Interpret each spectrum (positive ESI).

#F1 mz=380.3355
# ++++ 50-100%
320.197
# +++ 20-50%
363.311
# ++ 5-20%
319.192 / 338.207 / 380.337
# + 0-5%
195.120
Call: Not annotated. RT 118 s.

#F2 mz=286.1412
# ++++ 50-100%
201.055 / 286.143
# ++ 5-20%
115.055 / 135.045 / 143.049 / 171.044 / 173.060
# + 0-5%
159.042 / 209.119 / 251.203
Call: Level 2: Piperine | C17H19NO3 | [M+H]+ | O=C(C=CC=Cc1ccc2c(c1)OCO2)N1CCCCC1. Class: Alkaloids and derivatives. RT 38 s.
Peak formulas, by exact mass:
286.143 C17H20NO3+ precursor
201.055 C12H9O3+ from *C(=O)C=CC=Cc1ccc2c(c1)OCO2
173.060 C11H9O2+ from *C=CC=Cc1ccc2c(c1)OCO2
171.044 C11H7O2+ (C6H13NO lost)
143.049 C10H7O+ (C7H13NO2 lost)
135.045 C8H7O2+ (C9H13NO lost)
115.055 C9H7+ (C8H13NO3 lost)

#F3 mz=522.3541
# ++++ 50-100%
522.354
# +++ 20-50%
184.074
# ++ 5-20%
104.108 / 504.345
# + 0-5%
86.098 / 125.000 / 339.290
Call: Level 3: LPC 18:1 | C26H52NO7P | [M+H]+. RT 109 s.
Peak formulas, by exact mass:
522.354 C26H53NO7P+ precursor
504.345 C26H51NO6P+ (H2O lost)
339.290 C21H39O3+ (C5H14NO4P lost)
184.074 C5H15NO4P+
125.000 C2H6O4P+
104.108 C5H14NO+
86.098 C5H12N+

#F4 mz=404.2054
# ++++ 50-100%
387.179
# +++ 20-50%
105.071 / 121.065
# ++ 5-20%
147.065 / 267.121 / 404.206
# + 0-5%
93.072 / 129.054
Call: Likely formula C22H26O6 ([M+NH4]+, ion C22H30NO6+). RT 31 s.
Candidates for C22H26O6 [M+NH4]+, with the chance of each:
Cc1ccc(C2OC3COC(c4ccc(C)cc4)OC3C(C(O)CO)O2)cc1, p=0.47
Cc1cccc(C2OC3COC(c4cccc(C)c4)OC3C(C(O)CO)O2)c1, p=0.06
Cc1ccccc1C1OC2COC(c3ccccc3C)OC2C(C(O)CO)O1, p=0.05
Cc1ccc(C2OCC(C3OC(c4ccc(C)cc4)OC3C(O)CO)O2)cc1, p=0.04
not listed, p=0.38
Peak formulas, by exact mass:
404.206 C22H30NO6+ precursor
387.179 C22H27O6+ (NH3 lost)
267.121 C14H19O5+ (C8H11NO lost)
147.065 C6H11O4+
129.054 C6H9O3+
121.065 C8H9O+
105.071 C8H9+

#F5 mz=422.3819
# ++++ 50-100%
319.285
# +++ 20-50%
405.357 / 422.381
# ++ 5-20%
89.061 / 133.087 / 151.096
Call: Likely formula C23H48O5 ([M+NH4]+, ion C23H52NO5+). Class: Organooxygen compounds. RT 174 s.
Peak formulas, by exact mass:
422.381 C23H52NO5+ precursor
405.357 C23H49O5+ (NH3 lost)
319.285 C18H39O4+ (C5H13NO lost)
151.096 C6H15O4+

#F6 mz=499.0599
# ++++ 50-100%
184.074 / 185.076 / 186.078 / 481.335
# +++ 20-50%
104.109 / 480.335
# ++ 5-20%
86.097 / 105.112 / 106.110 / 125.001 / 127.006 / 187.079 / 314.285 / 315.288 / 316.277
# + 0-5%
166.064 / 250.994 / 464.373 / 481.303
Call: Not annotated. RT 100 s.

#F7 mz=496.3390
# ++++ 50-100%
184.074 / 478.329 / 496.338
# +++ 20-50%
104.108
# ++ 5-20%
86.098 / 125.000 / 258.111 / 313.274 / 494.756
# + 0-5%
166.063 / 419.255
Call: lysophosphatidylcholine; LPC 16:0; C24H50NO7P; [M+H]+. RT 97 s.
Peak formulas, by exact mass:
496.338 C24H51NO7P+ precursor
478.329 C24H49NO6P+ (H2O lost)
419.255 C21H40O6P+ (C3H11NO lost)
313.274 C19H37O3+ (C5H14NO4P lost)
258.111 C8H21NO6P+
184.074 C5H15NO4P+
166.063 C5H13NO3P+
125.000 C2H6O4P+
104.108 C5H14NO+
86.098 C5H12N+

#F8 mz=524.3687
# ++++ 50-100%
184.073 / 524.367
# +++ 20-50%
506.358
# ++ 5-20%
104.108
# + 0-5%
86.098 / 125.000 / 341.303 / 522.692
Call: [M+H]+ of LPC 18:0, C26H54NO7P (rule-based lipid annotation). RT 144 s.
Peak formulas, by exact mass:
524.367 C26H55NO7P+ precursor
506.358 C26H53NO6P+ (H2O lost)
341.303 C21H41O3+ (C5H14NO4P lost)
184.073 C5H15NO4P+
125.000 C2H6O4P+
104.108 C5H14NO+
86.098 C5H12N+

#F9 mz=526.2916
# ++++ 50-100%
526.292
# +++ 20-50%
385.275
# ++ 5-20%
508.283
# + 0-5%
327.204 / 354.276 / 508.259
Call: Fragments are those of a lysophosphatidylethanolamine. Mass fits LPE 22:6, C27H44NO7P, as [M+H]+. RT 78 s.
Peak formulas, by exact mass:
526.292 C27H45NO7P+ precursor
508.283 C27H43NO6P+ (H2O lost)
385.275 C25H37O3+ (C2H8NO4P lost)

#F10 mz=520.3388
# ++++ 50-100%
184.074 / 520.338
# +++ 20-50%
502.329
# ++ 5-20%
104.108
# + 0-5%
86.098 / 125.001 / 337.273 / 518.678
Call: Fragments are those of a lysophosphatidylcholine. Mass fits LPC 18:2, C26H50NO7P, as [M+H]+. RT 82 s.
Peak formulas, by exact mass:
520.338 C26H51NO7P+ precursor
502.329 C26H49NO6P+ (H2O lost)
337.273 C21H37O3+ (C5H14NO4P lost)
184.074 C5H15NO4P+
125.001 C2H6O4P+
104.108 C5H14NO+

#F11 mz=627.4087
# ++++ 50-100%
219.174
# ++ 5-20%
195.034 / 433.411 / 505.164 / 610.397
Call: Not annotated. RT 191 s.

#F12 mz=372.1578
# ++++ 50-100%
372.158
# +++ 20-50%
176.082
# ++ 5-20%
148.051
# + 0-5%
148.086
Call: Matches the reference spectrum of Trazodone. Formula C19H22ClN5O, ion [M+H]+, structure O=c1n(CCCN2CCN(c3cccc(Cl)c3)CC2)nc2ccccn12. Belongs to Organoheterocyclic compounds / Diazinanes. RT 33 s.
Peak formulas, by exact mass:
372.158 C19H23ClN5O+ precursor
176.082 C9H10N3O+ from *CCCn1nc2ccccn2c1=O
148.086 C8H10N3+
148.051 C7H6N3O+ from *Cn1nc2ccccn2c1=O

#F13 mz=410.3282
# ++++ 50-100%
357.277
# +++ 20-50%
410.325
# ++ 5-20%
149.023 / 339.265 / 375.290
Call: ChenoDeoxyCholic acid, CC(CCC(=O)O)C1CCC2C3C(O)CC4CC(O)CCC4(C)C3CCC12C or a close isomer (C24H40O4, [M+NH4]+). Class: Steroids and steroid derivatives. RT 42 s.
Candidates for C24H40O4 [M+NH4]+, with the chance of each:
Deoxycholic acid, CC(CCC(=O)O)C1CCC2C3CCC4CC(O)CCC4(C)C3CC(O)C12C, p=0.30
ChenoDeoxyCholic acid, CC(CCC(=O)O)C1CCC2C3C(O)CC4CC(O)CCC4(C)C3CCC12C, p=0.11
Hyodeoxycholic acid, CC(CCC(=O)O)C1CCC2C3CC(O)C4CC(O)CCC4(C)C3CCC12C, p=0.09
11beta,12beta-Dihydroxy-5beta-cholan-24-oic Acid, CC(CCC(=O)O)C1CCC2C3CCC4CCCCC4(C)C3C(O)C(O)C12C, p=0.05
CC(CCC(=O)O)C1CCC2C3CCC4CC(O)CCC4(C)C3C(O)CC12C, p=0.05
not listed, p=0.40
Peak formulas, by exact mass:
410.325 C24H44NO4+ precursor
375.290 C24H39O3+ (H2O + NH3 lost)
357.277 C24H37O2+ (2 H2O + NH3 lost)
149.023 C8H5O3+

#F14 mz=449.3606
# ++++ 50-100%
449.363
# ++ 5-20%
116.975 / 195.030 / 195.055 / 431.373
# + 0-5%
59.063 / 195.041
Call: Unknown. RT 144 s.

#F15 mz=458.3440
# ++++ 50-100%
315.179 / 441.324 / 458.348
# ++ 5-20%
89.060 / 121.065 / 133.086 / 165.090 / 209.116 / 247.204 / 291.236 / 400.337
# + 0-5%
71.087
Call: Likely formula C25H44O6 ([M+NH4]+, ion C25H48NO6+). Class: Benzene and substituted derivatives. RT 94 s.
Candidates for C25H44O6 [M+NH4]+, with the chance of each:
CCCCCCC(C)(C)c1ccc(OCCOCCOCCOCCOCCO)cc1, p=0.50
CCCCCCCCCc1ccc(OCCOCCOCCOCCOCCO)cc1, p=0.06
CCC(C)CCC(CC)c1ccc(OCCOCCOCCOCCOCCO)cc1, p=0.04
CCCCCC(C)(CC)c1ccc(OCCOCCOCCOCCOCCO)cc1, p=0.04
not listed, p=0.36
Peak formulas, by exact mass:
458.348 C25H48NO6+ precursor
441.324 C25H45O6+ (NH3 lost)
315.179 C16H27O6+ (C9H21N lost)
209.116 C12H17O3+
165.090 C10H13O2+
121.065 C8H9O+

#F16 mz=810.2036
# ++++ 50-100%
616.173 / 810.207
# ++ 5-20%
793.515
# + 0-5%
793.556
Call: Unknown. RT 76 s.

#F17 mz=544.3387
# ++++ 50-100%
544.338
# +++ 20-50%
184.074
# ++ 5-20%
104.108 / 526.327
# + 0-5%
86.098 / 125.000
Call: Lipid: LPC 20:4 (C28H50NO7P, [M+H]+). The chain is known only by its carbons and double bonds. RT 82 s.
Peak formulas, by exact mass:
544.338 C28H51NO7P+ precursor
526.327 C28H49NO6P+ (H2O lost)
184.074 C5H15NO4P+
125.000 C2H6O4P+
104.108 C5H14NO+
86.098 C5H12N+

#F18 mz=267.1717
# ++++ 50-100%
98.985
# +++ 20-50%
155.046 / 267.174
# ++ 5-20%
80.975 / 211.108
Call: Best structure, with high confidence: Tributyl phosphate, CCCCOP(=O)(OCCCC)OCCCC (C12H27O4P, [M+H]+). Class: Organic phosphoric acids and derivatives. RT 69 s.
Candidates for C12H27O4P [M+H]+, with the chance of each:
Tributyl phosphate, CCCCOP(=O)(OCCCC)OCCCC, p=0.92
not listed, p=0.08
Peak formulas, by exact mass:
267.174 C12H28O4P+ precursor
211.108 C8H20O4P+ from *OP(=O)(OCCCC)OCCCC
155.046 C4H12O4P+ (C8H16 lost)
98.985 H4O4P+ (C12H24 lost)
80.975 H2O3P+ (C12H26O lost)

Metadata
Sample origin: Homo sapiens
Study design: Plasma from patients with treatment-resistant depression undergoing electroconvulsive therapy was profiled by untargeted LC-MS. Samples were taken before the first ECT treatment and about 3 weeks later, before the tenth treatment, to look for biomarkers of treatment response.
Clinical group: treatment-resistant depression
Time: baseline before first ECT
Material: blood plasma
Treatment: electroconvulsive therapy
Method: QTOF positive mode
Title: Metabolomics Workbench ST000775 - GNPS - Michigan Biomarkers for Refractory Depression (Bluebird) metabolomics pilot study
